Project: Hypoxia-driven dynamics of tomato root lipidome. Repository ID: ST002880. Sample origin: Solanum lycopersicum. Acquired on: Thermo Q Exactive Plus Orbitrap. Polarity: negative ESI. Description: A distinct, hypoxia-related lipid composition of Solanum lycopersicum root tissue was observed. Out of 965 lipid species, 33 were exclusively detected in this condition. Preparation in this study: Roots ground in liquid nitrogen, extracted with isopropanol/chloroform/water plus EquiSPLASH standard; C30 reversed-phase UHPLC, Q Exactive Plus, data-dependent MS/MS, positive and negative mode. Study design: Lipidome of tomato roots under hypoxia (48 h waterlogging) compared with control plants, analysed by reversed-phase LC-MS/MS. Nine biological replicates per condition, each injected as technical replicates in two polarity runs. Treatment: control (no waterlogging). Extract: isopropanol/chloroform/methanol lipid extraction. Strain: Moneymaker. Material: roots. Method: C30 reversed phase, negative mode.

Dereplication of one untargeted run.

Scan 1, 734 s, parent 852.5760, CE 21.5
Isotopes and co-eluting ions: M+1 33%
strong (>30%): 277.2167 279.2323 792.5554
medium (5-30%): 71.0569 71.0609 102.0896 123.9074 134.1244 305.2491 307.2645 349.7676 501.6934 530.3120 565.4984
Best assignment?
Lipid: PC 38:5 (C46H82NO8P, [M+HCOO]-). Sum composition; the individual chains are not resolved.
Peaks:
m/z 277.2167 C18H29O2-
m/z 279.2323 C18H31O2-
m/z 305.2491 C20H33O2-
m/z 307.2645 C20H35O2-
m/z 530.3120 C30H44NO7-
m/z 565.4984 C39H65O2-
m/z 792.5554 C45H79NO8P-

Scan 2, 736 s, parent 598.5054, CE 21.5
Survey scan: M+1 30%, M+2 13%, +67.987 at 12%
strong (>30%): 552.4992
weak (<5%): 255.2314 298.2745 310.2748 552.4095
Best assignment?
The ion is C35H68NO6-. Class: Sphingolipids.
Peaks:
m/z 552.4992 C34H66NO4-

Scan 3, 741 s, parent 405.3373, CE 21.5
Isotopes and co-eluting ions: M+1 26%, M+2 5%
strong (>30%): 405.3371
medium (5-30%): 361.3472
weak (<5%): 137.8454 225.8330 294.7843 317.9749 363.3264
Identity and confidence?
The ion is C26H45O3-.
Peaks:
m/z 361.3472 C25H45O-
m/z 363.3264 C24H43O2-
m/z 405.3371 C26H45O3- (precursor)

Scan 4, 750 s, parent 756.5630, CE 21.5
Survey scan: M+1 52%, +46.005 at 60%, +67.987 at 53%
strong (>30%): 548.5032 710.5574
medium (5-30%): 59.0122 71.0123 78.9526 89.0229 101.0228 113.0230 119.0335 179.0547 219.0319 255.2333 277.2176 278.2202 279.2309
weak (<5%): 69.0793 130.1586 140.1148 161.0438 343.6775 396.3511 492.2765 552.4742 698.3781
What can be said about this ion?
The ion is C42H78NO10-.
Peaks:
m/z 255.2333 C16H31O2-
m/z 277.2176 C18H29O2-
m/z 548.5032 C35H66NO3-
m/z 710.5574 C41H76NO8-

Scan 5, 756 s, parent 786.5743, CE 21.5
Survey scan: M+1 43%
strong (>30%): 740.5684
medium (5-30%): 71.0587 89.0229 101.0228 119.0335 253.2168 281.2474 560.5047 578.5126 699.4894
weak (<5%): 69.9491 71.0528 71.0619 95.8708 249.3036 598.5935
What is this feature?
The ion is C43H80NO11-. Class: Sphingolipids.
Peaks:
m/z 253.2168 C16H29O2-
m/z 281.2474 C18H33O2-
m/z 560.5047 C36H66NO3-
m/z 740.5684 C42H78NO9-

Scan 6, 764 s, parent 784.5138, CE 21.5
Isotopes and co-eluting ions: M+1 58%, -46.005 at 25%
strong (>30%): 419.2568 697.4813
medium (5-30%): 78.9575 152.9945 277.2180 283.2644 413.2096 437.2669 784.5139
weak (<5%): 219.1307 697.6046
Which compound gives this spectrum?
phosphatidylserine; PS 18:0_18:3; C42H76NO10P; [M-H]-. Double-bond positions are not determined.
Peaks:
m/z 277.2180 C18H29O2-
m/z 283.2644 C18H35O2-
m/z 413.2096 C21H34O6P-
m/z 419.2568 C21H40O6P-
m/z 437.2669 C21H42O7P-
m/z 697.4813 C39H70O8P-
m/z 784.5139 C42H75NO10P- (precursor)

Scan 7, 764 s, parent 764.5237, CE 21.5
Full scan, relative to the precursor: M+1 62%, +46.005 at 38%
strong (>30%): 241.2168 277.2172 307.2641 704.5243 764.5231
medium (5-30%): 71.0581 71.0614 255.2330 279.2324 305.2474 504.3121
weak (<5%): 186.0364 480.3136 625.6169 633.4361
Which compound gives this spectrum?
C43H75NO8P-; most likely C43H76NO8P as [M-H]-. No structure assigned. Class: Glycerophospholipids.
Peaks:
m/z 241.2168 C15H29O2-
m/z 255.2330 C16H31O2-
m/z 277.2172 C18H29O2-
m/z 279.2324 C18H31O2-
m/z 305.2474 C20H33O2-
m/z 307.2641 C20H35O2-
m/z 764.5231 C43H75NO8P- (precursor)

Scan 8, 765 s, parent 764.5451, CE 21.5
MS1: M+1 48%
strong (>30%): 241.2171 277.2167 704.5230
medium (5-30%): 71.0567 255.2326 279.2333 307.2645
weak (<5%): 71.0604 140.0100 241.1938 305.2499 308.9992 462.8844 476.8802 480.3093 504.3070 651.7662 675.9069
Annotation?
Level 3: PC 15:0_16:0 | C39H78NO8P | [M+HCOO]-. The spectrum gives chain length, not branching or attachment site.
Peaks:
m/z 241.2171 C15H29O2-
m/z 255.2326 C16H31O2-
m/z 277.2167 C18H29O2-
m/z 279.2333 C18H31O2-
m/z 307.2645 C20H35O2-
m/z 480.3093 C23H47NO7P-
m/z 704.5230 C38H75NO8P-

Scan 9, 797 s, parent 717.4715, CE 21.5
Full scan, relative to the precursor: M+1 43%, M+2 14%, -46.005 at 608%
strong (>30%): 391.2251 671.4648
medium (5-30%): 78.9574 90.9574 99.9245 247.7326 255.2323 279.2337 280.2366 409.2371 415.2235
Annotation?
The ion is C38H70O10P-. Class: Glycerophospholipids.
Peaks:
m/z 255.2323 C16H31O2-
m/z 279.2337 C18H31O2-
m/z 391.2251 C19H36O6P-
m/z 671.4648 C37H68O8P-

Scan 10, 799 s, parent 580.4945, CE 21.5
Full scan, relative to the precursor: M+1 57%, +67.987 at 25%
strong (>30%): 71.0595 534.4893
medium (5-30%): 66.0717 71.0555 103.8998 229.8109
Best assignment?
The ion is C35H66NO5-.
Peaks:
m/z 534.4893 C34H64NO3-

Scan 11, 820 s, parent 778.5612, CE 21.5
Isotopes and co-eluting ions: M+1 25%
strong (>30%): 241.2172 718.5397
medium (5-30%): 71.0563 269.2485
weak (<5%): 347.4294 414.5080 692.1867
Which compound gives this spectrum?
[M+HCOO]- of PC 15:0_17:0, C40H80NO8P (rule-based lipid annotation).
Peaks:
m/z 241.2172 C15H29O2-
m/z 269.2485 C17H33O2-
m/z 718.5397 C39H77NO8P-

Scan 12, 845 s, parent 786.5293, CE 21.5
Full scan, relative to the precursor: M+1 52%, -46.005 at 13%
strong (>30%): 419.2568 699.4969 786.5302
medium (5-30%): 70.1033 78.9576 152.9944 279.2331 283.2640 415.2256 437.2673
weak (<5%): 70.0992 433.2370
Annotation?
The ion is C42H77NO10P-. Class: Glycerophospholipids.
Peaks:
m/z 279.2331 C18H31O2-
m/z 283.2640 C18H35O2-
m/z 415.2256 C21H36O6P-
m/z 419.2568 C21H40O6P-
m/z 437.2673 C21H42O7P-
m/z 699.4969 C39H72O8P-
m/z 786.5302 C42H77NO10P- (precursor)

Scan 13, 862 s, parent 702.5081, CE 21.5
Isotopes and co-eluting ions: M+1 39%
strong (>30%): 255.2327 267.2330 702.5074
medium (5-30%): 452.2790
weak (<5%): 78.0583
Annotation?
C38H73NO8P-; most likely C38H74NO8P as [M-H]-. No structure assigned.
Peaks:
m/z 255.2327 C16H31O2-
m/z 267.2330 C17H31O2-
m/z 452.2790 C21H43NO7P-
m/z 702.5074 C38H73NO8P- (precursor)

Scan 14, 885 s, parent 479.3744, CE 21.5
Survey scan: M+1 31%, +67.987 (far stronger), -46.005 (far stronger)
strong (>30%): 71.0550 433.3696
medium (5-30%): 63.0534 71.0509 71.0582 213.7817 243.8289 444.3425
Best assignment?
The ion is C29H51O5-.
Peaks:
m/z 71.0509 C4H7O-
m/z 433.3696 C28H49O3-

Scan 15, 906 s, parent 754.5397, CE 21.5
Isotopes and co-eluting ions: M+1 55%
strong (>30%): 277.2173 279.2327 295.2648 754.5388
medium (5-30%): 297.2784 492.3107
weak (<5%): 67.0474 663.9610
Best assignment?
C42H77NO8P-; most likely C42H78NO8P as [M-H]-. No structure assigned.
Peaks:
m/z 277.2173 C18H29O2-
m/z 279.2327 C18H31O2-
m/z 295.2648 C19H35O2-
m/z 754.5388 C42H77NO8P- (precursor)

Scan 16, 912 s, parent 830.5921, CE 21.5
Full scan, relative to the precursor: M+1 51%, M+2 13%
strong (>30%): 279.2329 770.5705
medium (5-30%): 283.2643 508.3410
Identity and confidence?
C45H85NO10P-; most likely C44H84NO8P as [M+HCOO]-. No structure assigned. Class: Glycerophospholipids.
Peaks:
m/z 279.2329 C18H31O2-
m/z 283.2643 C18H35O2-
m/z 508.3410 C25H51NO7P-
m/z 770.5705 C43H81NO8P-

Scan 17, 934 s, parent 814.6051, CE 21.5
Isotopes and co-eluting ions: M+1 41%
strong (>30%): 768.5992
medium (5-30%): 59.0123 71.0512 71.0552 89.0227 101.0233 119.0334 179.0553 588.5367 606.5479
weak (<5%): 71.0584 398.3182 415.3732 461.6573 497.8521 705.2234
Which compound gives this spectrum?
The ion is C45H84NO11-.
Peaks:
m/z 71.0512 C4H7O-
m/z 179.0553 C6H11O6-
m/z 588.5367 C38H70NO3-
m/z 606.5479 C38H72NO4-
m/z 768.5992 C44H82NO9-

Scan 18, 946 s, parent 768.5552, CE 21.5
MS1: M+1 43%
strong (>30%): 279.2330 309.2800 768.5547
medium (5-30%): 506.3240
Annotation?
[M-H]- of PE 18:2_20:1, C43H80NO8P (rule-based lipid annotation). Double-bond positions are not determined.
Peaks:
m/z 279.2330 C18H31O2-
m/z 309.2800 C20H37O2-
m/z 506.3240 C25H49NO7P-
m/z 768.5547 C43H79NO8P- (precursor)

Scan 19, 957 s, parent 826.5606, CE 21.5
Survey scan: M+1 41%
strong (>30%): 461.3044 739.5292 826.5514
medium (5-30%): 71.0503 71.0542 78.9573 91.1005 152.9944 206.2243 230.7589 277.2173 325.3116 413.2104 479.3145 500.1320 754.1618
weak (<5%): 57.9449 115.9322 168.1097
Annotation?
C45H81NO10P-; most likely C45H82NO10P as [M-H]-. No structure assigned. Class: Glycerophospholipids.
Peaks:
m/z 71.0503 C4H7O-
m/z 277.2173 C18H29O2-
m/z 325.3116 C21H41O2-
m/z 413.2104 C21H34O6P-
m/z 461.3044 C24H46O6P-
m/z 479.3145 C24H48O7P-
m/z 739.5292 C42H76O8P-
m/z 826.5514 C45H81NO10P- (precursor)

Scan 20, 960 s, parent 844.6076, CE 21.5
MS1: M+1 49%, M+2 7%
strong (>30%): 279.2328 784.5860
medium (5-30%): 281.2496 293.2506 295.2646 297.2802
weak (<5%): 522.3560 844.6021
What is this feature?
Fragments are those of a phosphatidylcholine. Mass fits PC 37:2, C45H86NO8P, as [M+HCOO]-. Only the total of carbons and double bonds is known.
Peaks:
m/z 279.2328 C18H31O2-
m/z 295.2646 C19H35O2-
m/z 297.2802 C19H37O2-
m/z 784.5860 C44H83NO8P-
m/z 844.6021 C46H87NO10P- (precursor)

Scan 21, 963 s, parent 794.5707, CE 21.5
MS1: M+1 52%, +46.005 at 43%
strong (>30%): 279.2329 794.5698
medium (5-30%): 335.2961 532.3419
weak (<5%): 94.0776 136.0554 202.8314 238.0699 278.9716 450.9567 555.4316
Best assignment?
Lipid PE 40:4 (C45H82NO8P, [M-H]-); chains and positions are not fixed.
Peaks:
m/z 279.2329 C18H31O2-
m/z 335.2961 C22H39O2-
m/z 532.3419 C27H51NO7P-
m/z 794.5698 C45H81NO8P- (precursor)

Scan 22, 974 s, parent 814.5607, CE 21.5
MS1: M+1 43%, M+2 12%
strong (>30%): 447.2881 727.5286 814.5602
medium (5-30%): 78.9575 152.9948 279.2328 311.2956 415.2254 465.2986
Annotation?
C44H81NO10P-; most likely C44H82NO10P as [M-H]-. No structure assigned. Class: Glycerophospholipids.
Peaks:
m/z 152.9948 C3H6O5P-
m/z 279.2328 C18H31O2-
m/z 311.2956 C20H39O2-
m/z 415.2254 C21H36O6P-
m/z 447.2881 C23H44O6P-
m/z 465.2986 C23H46O7P-
m/z 727.5286 C41H76O8P-
m/z 814.5602 C44H81NO10P- (precursor)
